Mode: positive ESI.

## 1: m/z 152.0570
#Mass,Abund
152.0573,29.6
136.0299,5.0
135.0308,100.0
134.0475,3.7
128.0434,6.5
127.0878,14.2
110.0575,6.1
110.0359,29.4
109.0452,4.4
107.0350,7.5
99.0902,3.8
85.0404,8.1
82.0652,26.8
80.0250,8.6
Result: Composition C5H6N5O+; not identified further. Class: Imidazopyrimidines. Confidence 1.00. Observed at 56 s.
Peak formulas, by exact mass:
- m/z 80.0250 C3H2N3+
- m/z 85.0404 C3H5N2O+
- m/z 107.0350 C4H3N4+
- m/z 110.0359 C4H4N3O+
- m/z 135.0308 C5H3N4O+
- m/z 152.0573 precursor

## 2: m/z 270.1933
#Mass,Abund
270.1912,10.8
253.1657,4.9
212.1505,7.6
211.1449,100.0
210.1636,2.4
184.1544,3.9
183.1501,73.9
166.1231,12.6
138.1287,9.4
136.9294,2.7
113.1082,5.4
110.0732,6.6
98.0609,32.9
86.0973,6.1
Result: C12H24N5O2+; most likely C12H23N5O2 as [M+H]+. No structure assigned. Class: Carboxylic acids and derivatives. Confidence 0.96. Observed at 110 s.
Peak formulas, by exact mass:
- m/z 86.0973 C5H12N+
- m/z 98.0609 C5H8NO+
- m/z 113.1082 C6H13N2+
- m/z 138.1287 C9H16N+
- m/z 166.1231 C10H16NO+
- m/z 183.1501 C10H19N2O+
- m/z 211.1449 C11H19N2O2+
- m/z 253.1657 C12H21N4O2+
- m/z 270.1912 precursor
Ranked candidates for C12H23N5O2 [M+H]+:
- cyclo(L-Leu-Arg), CC(C)CC1NC(=O)C(CCCNC(=N)N)NC1=O, p=0.44
- CCC(C)C1NC(=O)C(CCCNC(=N)N)NC1=O (in silico), p=0.07
- none of these, p=0.49

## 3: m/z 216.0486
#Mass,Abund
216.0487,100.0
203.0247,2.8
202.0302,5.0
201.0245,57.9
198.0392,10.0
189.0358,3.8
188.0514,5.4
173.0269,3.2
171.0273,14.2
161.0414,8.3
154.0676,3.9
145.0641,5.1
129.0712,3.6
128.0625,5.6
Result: C12H10NOS+; most likely C12H9NOS as [M+H]+. No structure assigned. Confidence 0.98. Observed at 262 s.
Peak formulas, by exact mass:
- m/z 129.0712 C10H9+
- m/z 161.0414 C10H9S+
- m/z 171.0273 C11H7S+
- m/z 201.0245 C11H7NOS+•
- m/z 216.0487 precursor

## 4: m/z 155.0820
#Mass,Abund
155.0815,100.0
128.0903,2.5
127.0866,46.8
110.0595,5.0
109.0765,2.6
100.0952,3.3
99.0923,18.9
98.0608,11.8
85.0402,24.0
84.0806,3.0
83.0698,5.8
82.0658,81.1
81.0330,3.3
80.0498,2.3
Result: Composition C7H11N2O2+; not identified further. Class: Carboxylic acids and derivatives. Confidence 1.00. Observed at 57 s.
Peak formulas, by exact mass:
- m/z 81.0330 C5H5O+
- m/z 82.0658 C5H8N+
- m/z 85.0402 C3H5N2O+
- m/z 98.0608 C5H8NO+
- m/z 99.0923 C5H11N2+
- m/z 110.0595 C6H8NO+
- m/z 127.0866 C6H11N2O+
- m/z 155.0815 precursor

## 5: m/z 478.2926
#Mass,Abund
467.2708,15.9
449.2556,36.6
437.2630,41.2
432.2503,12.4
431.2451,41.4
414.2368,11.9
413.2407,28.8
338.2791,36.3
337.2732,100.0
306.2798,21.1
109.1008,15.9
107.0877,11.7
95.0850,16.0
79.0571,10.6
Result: Composition C23H45NO7P+; not identified further. Class: Glycerophospholipids. Confidence 0.94. Observed at 359 s.
Peak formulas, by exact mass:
- m/z 95.0850 C7H11+
- m/z 109.1008 C8H13+
- m/z 306.2798 C20H36NO+
- m/z 337.2732 C21H37O3+
- m/z 431.2451 C21H38NO6P+•

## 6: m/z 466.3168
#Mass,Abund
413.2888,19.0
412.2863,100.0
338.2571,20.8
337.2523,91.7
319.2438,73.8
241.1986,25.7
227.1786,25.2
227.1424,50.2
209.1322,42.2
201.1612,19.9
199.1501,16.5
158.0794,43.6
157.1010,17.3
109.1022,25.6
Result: [M+H]+ of C26H43NO6. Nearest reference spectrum glycocholic acid, CC(CCC(=O)NCC(=O)O)C1CCC2C3C(O)CC4CC(O)CCC4(C)C3CC(O)C12C; the fit is partial, so an isomer is as likely. (Steroids and steroid derivatives). Observed at 254 s.
Peak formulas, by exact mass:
- m/z 109.1022 C8H13+
- m/z 157.1010 C12H13+
- m/z 209.1322 C16H17+
- m/z 227.1424 C16H19O+
- m/z 227.1786 C17H23+
- m/z 319.2438 C24H31+
- m/z 337.2523 C24H33O+
- m/z 412.2863 C26H38NO3+

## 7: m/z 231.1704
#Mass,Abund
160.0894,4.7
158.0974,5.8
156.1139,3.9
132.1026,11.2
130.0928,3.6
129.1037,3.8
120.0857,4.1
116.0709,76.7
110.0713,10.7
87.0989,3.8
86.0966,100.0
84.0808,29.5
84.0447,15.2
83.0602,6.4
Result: C11H23N2O3+; most likely C11H22N2O3 as [M+H]+. No structure assigned. Class: Carboxylic acids and derivatives. Confidence 0.93. Observed at 137 s.
Peak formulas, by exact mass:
- m/z 83.0602 C4H7N2+
- m/z 84.0447 C4H6NO+
- m/z 84.0808 C5H10N+
- m/z 86.0966 C5H12N+
- m/z 116.0709 C5H10NO2+
- m/z 132.1026 C6H14NO2+

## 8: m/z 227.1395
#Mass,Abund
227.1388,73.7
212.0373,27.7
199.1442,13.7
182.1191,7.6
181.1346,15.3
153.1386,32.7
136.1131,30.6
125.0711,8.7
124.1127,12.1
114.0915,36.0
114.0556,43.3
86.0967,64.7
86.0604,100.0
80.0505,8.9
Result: Formula C11H18N2O3, ion [M+H]+. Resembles cyclo(L-Leu-L-4-Hyp) (CC(C)CC1NC(=O)C2CC(O)CN2C1=O) but not peak for peak; possibly an isomer. Belongs to Organic acids and derivatives / Carboxylic acids and derivatives. Observed at 147 s.
Peak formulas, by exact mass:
- m/z 80.0505 C5H6N+
- m/z 86.0604 C4H8NO+
- m/z 86.0967 C5H12N+
- m/z 114.0556 C5H8NO2+
- m/z 114.0915 C6H12NO+
- m/z 124.1127 C8H14N+
- m/z 136.1131 C9H14N+
- m/z 153.1386 C9H17N2+
- m/z 181.1346 C10H17N2O+
- m/z 182.1191 C10H16NO2+
- m/z 199.1442 C10H19N2O2+
- m/z 227.1388 precursor

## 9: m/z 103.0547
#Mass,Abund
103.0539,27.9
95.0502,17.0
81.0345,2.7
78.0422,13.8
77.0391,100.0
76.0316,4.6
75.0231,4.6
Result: Composition C8H7+; not identified further. Confidence 0.99. Observed at 67 s.
Peak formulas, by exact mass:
- m/z 77.0391 C6H5+
- m/z 103.0539 precursor

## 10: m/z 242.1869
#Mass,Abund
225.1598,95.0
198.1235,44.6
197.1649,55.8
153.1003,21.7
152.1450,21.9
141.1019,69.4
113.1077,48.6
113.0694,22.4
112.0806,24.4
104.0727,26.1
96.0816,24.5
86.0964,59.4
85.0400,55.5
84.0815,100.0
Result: Best ion formula, uncertain: C12H24N3O2+. Confidence 0.56. Observed at 81 s.
Peak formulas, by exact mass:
- m/z 84.0815 C5H10N+
- m/z 85.0400 C3H5N2O+
- m/z 86.0964 C5H12N+
- m/z 96.0816 C6H10N+
- m/z 113.1077 C6H13N2+
- m/z 141.1019 C7H13N2O+
- m/z 197.1649 C11H21N2O+
- m/z 198.1235 C9H16N3O2+
- m/z 225.1598 C12H21N2O2+
Ranked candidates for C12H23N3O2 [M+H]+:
- 3-(4-aminobutyl)-6-(2-methylpropyl)piperazine-2,5-dione, CC(C)CC1NC(=O)C(CCCCN)NC1=O, p=0.11
- none of these, p=0.89

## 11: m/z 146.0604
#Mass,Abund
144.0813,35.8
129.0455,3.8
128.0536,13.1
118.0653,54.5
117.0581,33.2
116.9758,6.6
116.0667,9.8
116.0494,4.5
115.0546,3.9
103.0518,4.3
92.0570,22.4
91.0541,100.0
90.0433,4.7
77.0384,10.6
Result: Composition C9H8NO+; not identified further. Class: Indoles and derivatives. Possibly formed in the source. Confidence 1.00. Observed at 124 s.
Peak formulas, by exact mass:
- m/z 77.0384 C6H5+
- m/z 91.0541 C7H7+
- m/z 116.0494 C8H6N+
- m/z 117.0581 C8H7N+•
- m/z 118.0653 C8H8N+

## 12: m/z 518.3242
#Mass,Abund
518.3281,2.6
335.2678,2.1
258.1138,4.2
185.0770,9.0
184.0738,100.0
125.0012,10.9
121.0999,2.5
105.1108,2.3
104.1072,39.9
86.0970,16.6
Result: Level 3: LPC 18:3 | C26H48NO7P | [M+H]+. Double-bond position and branching are not determined. Observed at 340 s.
Peak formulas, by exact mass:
- m/z 86.0970 C5H12N+
- m/z 104.1072 C5H14NO+
- m/z 125.0012 C2H6O4P+
- m/z 184.0738 C5H15NO4P+
- m/z 258.1138 C15H16NO3+
- m/z 518.3281 precursor

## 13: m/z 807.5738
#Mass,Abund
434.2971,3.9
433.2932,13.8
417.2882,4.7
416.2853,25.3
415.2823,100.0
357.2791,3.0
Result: Composition C48H80NaO8+; not identified further. Class: Steroids and steroid derivatives. Confidence 0.97. Observed at 355 s.
Peak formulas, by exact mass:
- m/z 415.2823 C24H40NaO4+

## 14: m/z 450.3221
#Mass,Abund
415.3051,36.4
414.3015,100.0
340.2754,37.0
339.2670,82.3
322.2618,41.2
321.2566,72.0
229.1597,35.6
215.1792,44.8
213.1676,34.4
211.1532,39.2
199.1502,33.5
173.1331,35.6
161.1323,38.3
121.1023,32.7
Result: [M+H]+ of glycodeoxycholic acid (C26H43NO5); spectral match. CC(CCC(=O)NCC(=O)O)C1CCC2C3CCC4CC(O)CCC4(C)C3CC(O)C12C Stereochemistry is not determined. (Lipids and lipid-like molecules / Steroids and steroid derivatives). Observed at 306 s.
Peak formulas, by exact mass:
- m/z 121.1023 C9H13+
- m/z 161.1323 C12H17+
- m/z 173.1331 C13H17+
- m/z 215.1792 C16H23+
- m/z 229.1597 C16H21O+
- m/z 321.2566 C24H33+
- m/z 322.2618 C16H36NO5+
- m/z 339.2670 C24H35O+
- m/z 340.2754 C24H36O+•
- m/z 414.3015 C26H40NO3+

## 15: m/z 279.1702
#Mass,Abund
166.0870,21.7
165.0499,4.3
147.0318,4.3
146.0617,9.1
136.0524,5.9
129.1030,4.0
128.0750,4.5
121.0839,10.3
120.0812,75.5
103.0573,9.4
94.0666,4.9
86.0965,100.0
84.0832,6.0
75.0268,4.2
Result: Formula C15H22N2O3, ion [M+H]+. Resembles H-Leu-Phe-OH (CC(C)CC(N)C(=O)NC(Cc1ccccc1)C(=O)O) but not peak for peak; possibly an isomer. Compound class: Organic acids and derivatives > Carboxylic acids and derivatives. Observed at 150 s.
Peak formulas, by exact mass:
- m/z 86.0965 C5H12N+
- m/z 120.0812 C8H10N+
- m/z 166.0870 C9H12NO2+

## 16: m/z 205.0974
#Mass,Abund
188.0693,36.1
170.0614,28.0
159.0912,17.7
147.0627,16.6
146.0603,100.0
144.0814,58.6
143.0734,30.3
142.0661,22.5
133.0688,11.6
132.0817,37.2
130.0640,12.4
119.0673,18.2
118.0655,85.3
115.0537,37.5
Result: Tentative: Tryptophan (C11H12N2O2, [M+H]+), NC(Cc1c[nH]c2ccccc12)C(=O)O, or a close isomer. (Indoles and derivatives). Observed at 120 s.
Peak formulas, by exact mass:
- m/z 115.0537 C9H7+
- m/z 118.0655 C8H8N+
- m/z 132.0817 C9H10N+
- m/z 142.0661 C10H8N+
- m/z 143.0734 C10H9N+•
- m/z 144.0814 C10H10N+
- m/z 146.0603 C9H8NO+
- m/z 159.0912 C10H11N2+
- m/z 170.0614 C11H8NO+

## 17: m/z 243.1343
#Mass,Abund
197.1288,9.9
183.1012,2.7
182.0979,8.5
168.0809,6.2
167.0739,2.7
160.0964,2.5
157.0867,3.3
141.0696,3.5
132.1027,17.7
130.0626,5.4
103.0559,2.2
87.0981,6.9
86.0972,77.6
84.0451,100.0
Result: Composition C11H19N2O4+; not identified further. Class: Carboxylic acids and derivatives. Confidence 1.00. Observed at 152 s.
Peak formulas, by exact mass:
- m/z 84.0451 C4H6NO+
- m/z 86.0972 C5H12N+
- m/z 132.1027 C6H14NO2+
- m/z 197.1288 C10H17N2O2+

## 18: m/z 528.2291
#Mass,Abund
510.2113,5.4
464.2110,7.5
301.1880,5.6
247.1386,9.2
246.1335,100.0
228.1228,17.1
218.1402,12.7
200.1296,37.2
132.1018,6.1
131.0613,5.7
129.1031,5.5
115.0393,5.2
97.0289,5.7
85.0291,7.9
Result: Composition C21H38NO14+; not identified further. Confidence 0.97. Observed at 57 s.
Peak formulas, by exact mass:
- m/z 85.0291 C4H5O2+
- m/z 97.0289 C5H5O2+
- m/z 115.0393 C5H7O3+
- m/z 132.1018 C6H14NO2+
- m/z 200.1296 C10H18NO3+
- m/z 218.1402 C10H20NO4+
- m/z 228.1228 C11H18NO4+
- m/z 246.1335 C11H20NO5+

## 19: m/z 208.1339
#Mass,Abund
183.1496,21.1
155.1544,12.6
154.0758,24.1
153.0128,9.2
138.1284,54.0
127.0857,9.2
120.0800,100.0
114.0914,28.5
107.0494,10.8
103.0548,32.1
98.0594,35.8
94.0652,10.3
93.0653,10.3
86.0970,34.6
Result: Composition C12H18NO2+; not identified further. Class: Carboxylic acids and derivatives. Confidence 1.00. Observed at 163 s.
Peak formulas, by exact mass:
- m/z 86.0970 C5H12N+
- m/z 94.0652 C6H8N+
- m/z 98.0594 C5H8NO+
- m/z 103.0548 C8H7+
- m/z 107.0494 C7H7O+
- m/z 114.0914 C6H12NO+
- m/z 120.0800 C8H10N+
- m/z 138.1284 C9H16N+

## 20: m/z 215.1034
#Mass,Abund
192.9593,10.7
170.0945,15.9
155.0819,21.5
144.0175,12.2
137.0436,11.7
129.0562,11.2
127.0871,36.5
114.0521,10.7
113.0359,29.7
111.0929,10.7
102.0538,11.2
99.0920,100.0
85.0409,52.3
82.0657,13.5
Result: C9H15N2O4+; most likely C9H14N2O4 as [M+H]+. No structure assigned. Confidence 0.92. Observed at 85 s.
Peak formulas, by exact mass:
- m/z 82.0657 C5H8N+
- m/z 85.0409 C3H5N2O+
- m/z 99.0920 C5H11N2+
- m/z 111.0929 C6H11N2+
- m/z 113.0359 C4H5N2O2+
- m/z 127.0871 C6H11N2O+
- m/z 144.0175 C4H4N2O4+•
- m/z 155.0819 C7H11N2O2+
Ranked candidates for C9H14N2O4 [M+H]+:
- Cairomycin A, CC(C)C1NC(=O)C(CC(=O)O)NC1=O, p=0.10
- none of these, p=0.90

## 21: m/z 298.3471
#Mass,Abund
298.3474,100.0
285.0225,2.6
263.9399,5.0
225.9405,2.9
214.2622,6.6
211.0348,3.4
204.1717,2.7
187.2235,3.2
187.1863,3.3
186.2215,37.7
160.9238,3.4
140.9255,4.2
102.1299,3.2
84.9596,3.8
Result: Composition C20H44N+; not identified further. Class: Organonitrogen compounds. Confidence 0.96. Observed at 349 s.
Peak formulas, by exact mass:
- m/z 186.2215 C12H28N+
- m/z 298.3474 precursor

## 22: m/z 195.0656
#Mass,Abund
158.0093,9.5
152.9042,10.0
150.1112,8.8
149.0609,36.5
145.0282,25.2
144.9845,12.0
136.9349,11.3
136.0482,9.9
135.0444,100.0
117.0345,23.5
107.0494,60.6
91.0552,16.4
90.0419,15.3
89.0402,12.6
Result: C10H11O4+; most likely C10H10O4 as [M+H]+. No structure assigned. Confidence 0.90. Observed at 170 s.
Peak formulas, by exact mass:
- m/z 91.0552 C7H7+
- m/z 107.0494 C7H7O+
- m/z 117.0345 C8H5O+
- m/z 135.0444 C8H7O2+
- m/z 145.0282 C9H5O2+
- m/z 149.0609 C9H9O2+

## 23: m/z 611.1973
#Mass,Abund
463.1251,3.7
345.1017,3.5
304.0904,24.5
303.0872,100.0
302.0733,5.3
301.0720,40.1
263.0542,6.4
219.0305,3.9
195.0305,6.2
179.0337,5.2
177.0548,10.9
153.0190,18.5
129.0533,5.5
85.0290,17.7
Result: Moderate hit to Hesperidin, COc1ccc(C2CC(=O)c3c(O)cc(OC4OC(COC5OC(C)C(O)C(O)C5O)C(O)C(O)C4O)cc3O2)cc1O; C28H34O15 as [M+H]+. The formula is firmer than the structure. The spectrum does not separate it from Neohesperidin (COc1ccc(C2CC(=O)c3c(O)cc(OC4OC(CO)C(O)C(O)C4OC4OC(C)C(O)C(O)C4O)cc3O2)cc1O). Class: Phenylpropanoids and polyketides / Flavonoids. Observed at 170 s.
Peak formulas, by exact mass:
- m/z 85.0290 C4H5O2+
- m/z 153.0190 C7H5O4+
- m/z 177.0548 C10H9O3+
- m/z 179.0337 C9H7O4+
- m/z 195.0305 C9H7O5+
- m/z 219.0305 C11H7O5+
- m/z 263.0542 C13H11O6+
- m/z 301.0720 C16H13O6+
- m/z 303.0872 C16H15O6+

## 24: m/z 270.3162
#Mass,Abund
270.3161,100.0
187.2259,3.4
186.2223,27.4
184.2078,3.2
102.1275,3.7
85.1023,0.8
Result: Composition C18H40N+; not identified further. Class: Organonitrogen compounds. Confidence 1.00. Observed at 325 s.
Peak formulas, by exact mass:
- m/z 102.1275 C6H16N+
- m/z 186.2223 C12H28N+
- m/z 270.3161 precursor

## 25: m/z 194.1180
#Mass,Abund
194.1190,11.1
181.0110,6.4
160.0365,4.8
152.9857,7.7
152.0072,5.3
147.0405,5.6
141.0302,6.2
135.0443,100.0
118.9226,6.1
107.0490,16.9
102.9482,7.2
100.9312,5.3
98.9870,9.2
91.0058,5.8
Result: Composition C11H16NO2+; not identified further. Confidence 0.98. Observed at 235 s.
Peak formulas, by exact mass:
- m/z 107.0490 C7H7O+
- m/z 135.0443 C8H7O2+
- m/z 194.1190 precursor

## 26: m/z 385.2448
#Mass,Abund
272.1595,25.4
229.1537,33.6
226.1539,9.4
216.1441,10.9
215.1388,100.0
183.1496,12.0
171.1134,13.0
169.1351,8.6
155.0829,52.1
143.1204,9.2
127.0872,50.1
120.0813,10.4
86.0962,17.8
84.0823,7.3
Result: C18H33N4O5+; most likely C18H32N4O5 as [M+H]+. No structure assigned. Class: Polypeptides. Confidence 0.97. Observed at 146 s.
Peak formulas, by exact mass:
- m/z 86.0962 C5H12N+
- m/z 120.0813 C8H10N+
- m/z 127.0872 C6H11N2O+
- m/z 155.0829 C7H11N2O2+
- m/z 169.1351 C9H17N2O+
- m/z 171.1134 C8H15N2O2+
- m/z 183.1496 C10H19N2O+
- m/z 215.1388 C10H19N2O3+
- m/z 229.1537 C11H21N2O3+
- m/z 272.1595 C12H22N3O4+
Ranked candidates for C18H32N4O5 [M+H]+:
- CC(C)CC(N)C(=O)NCC(=O)N1CCCC1C(=O)NC(C(=O)O)C(C)C (in silico), p=0.09
- CCC(C)C(N)C(=O)NCC(=O)N1CCCC1C(=O)NC(C(=O)O)C(C)C (in silico), p=0.06
- none of these, p=0.85

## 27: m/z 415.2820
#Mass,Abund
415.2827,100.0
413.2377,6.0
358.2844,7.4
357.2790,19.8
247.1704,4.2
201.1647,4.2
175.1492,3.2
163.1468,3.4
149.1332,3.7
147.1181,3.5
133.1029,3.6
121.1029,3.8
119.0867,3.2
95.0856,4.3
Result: [M+Na]+ of C24H40O4: ChenoDeoxyCholic acid, CC(CCC(=O)O)C1CCC2C3C(O)CC4CC(O)CCC4(C)C3CCC12C, or an isomer much like it. Class: Steroids and steroid derivatives. Confidence 0.93. Observed at 357 s.
Peak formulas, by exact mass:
- m/z 95.0856 C7H11+
- m/z 119.0867 C9H11+
- m/z 147.1181 C11H15+
- m/z 149.1332 C11H17+
- m/z 175.1492 C13H19+
- m/z 201.1647 C15H21+
- m/z 247.1704 C16H23O2+
- m/z 415.2827 precursor
Ranked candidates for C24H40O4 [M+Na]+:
- Deoxycholic acid, CC(CCC(=O)O)C1CCC2C3CCC4CC(O)CCC4(C)C3CC(O)C12C, p=0.30
- ChenoDeoxyCholic acid, CC(CCC(=O)O)C1CCC2C3C(O)CC4CC(O)CCC4(C)C3CCC12C, p=0.06
- CC(CCC(=O)O)C1CCC2C3CCC4CC(O)CCC4(C)C3C(O)CC12C, p=0.05
- Hyodeoxycholic acid, CC(CCC(=O)O)C1CCC2C3CC(O)C4CC(O)CCC4(C)C3CCC12C, p=0.03
- none of these, p=0.56

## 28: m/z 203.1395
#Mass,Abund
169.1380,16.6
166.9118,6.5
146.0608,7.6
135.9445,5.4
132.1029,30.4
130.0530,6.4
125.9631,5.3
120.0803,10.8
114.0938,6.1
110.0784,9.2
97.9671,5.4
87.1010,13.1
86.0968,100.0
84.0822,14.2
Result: C9H19N2O3+; most likely C9H18N2O3 as [M+H]+. No structure assigned. Class: Carboxylic acids and derivatives. Confidence 0.92. Observed at 68 s.
Peak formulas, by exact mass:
- m/z 86.0968 C5H12N+
- m/z 120.0803 C8H10N+
- m/z 132.1029 C6H14NO2+
Ranked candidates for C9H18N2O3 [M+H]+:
- Ala-Ile, CCC(C)C(NC(=O)C(C)N)C(=O)O, p=0.15
- Ala-Leu, CC(C)CC(NC(=O)C(C)N)C(=O)O, p=0.06
- Leu-ala, CC(C)CC(N)C(=O)NC(C)C(=O)O, p=0.05
- H-Beta-Ala-Leu-OH, CC(C)CC(NC(=O)CCN)C(=O)O, p=0.04
- none of these, p=0.70

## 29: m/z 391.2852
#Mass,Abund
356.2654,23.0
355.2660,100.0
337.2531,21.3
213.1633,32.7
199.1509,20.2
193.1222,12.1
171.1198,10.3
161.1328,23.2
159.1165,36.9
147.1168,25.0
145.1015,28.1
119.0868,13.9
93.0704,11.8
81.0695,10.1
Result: Composition C24H39O4+; not identified further. Class: Steroids and steroid derivatives. Confidence 1.00. Observed at 291 s.
Peak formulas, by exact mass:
- m/z 81.0695 C6H9+
- m/z 93.0704 C7H9+
- m/z 119.0868 C9H11+
- m/z 145.1015 C11H13+
- m/z 147.1168 C11H15+
- m/z 159.1165 C12H15+
- m/z 161.1328 C12H17+
- m/z 193.1222 C12H17O2+
- m/z 213.1633 C16H21+
- m/z 337.2531 C24H33O+
- m/z 355.2660 C24H35O2+

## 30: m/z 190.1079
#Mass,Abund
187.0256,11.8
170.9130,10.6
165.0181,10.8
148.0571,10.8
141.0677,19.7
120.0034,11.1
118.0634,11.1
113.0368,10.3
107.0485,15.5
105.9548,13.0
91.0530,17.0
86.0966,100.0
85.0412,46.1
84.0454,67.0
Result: Composition C8H16NO4+; not identified further. Class: Carboxylic acids and derivatives. Confidence 0.98. Observed at 75 s.
Peak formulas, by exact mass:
- m/z 84.0454 C4H6NO+
- m/z 86.0966 C5H12N+
- m/z 107.0485 C7H7O+

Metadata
Source: Fusobacterium nucleatum
Acquired on: maXis
This injection: time: 72 h anaerobic incubation; strain: Fusobacterium nucleatum subsp. polymorphum F0401; material: bacterial culture; extract: methanol; method: polar C18 reverse phase, positive ESI, maXis Q-ToF; medium: fecal culture medium with bile salts
Title: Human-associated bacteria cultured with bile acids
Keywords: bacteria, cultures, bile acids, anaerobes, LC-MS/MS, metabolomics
